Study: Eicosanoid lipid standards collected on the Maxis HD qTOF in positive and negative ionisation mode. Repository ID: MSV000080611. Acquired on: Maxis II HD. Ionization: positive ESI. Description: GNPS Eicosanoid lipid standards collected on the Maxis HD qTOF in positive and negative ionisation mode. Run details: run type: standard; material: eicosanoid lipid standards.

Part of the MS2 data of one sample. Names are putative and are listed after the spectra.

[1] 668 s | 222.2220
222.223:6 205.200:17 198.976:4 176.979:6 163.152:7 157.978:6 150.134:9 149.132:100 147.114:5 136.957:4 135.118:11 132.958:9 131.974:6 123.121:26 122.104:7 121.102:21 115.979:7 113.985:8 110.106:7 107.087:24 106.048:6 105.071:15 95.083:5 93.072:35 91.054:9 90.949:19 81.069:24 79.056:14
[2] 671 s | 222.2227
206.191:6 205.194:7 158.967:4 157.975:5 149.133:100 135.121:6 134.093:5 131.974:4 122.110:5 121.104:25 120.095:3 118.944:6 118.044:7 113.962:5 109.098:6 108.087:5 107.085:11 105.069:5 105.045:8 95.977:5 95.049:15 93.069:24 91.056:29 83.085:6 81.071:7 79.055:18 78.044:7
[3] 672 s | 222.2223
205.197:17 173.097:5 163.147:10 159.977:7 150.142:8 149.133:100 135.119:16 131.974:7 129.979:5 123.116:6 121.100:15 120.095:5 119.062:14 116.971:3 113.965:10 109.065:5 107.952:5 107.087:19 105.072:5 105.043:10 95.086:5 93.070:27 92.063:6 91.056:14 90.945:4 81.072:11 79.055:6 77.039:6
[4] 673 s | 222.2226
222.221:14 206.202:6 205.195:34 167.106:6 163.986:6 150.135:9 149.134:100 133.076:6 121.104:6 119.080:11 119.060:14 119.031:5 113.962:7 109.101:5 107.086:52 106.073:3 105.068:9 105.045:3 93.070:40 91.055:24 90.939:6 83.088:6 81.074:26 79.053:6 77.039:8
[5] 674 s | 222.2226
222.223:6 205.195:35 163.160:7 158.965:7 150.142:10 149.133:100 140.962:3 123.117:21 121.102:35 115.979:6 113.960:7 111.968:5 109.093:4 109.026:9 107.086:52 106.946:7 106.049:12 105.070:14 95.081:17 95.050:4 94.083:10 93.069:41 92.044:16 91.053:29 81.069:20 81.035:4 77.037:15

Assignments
1 (222.2220): Ion formula C15H28N+; adduct and structure open. (p = 0.99)
2 (222.2227): Ion formula C15H28N+; adduct and structure open.
3 (222.2223): Ion formula C15H28N+; adduct and structure open.
4 (222.2226): Ion formula C15H28N+; adduct and structure open.
5 (222.2226): Ion formula C15H28N+; adduct and structure open. (p = 0.99)
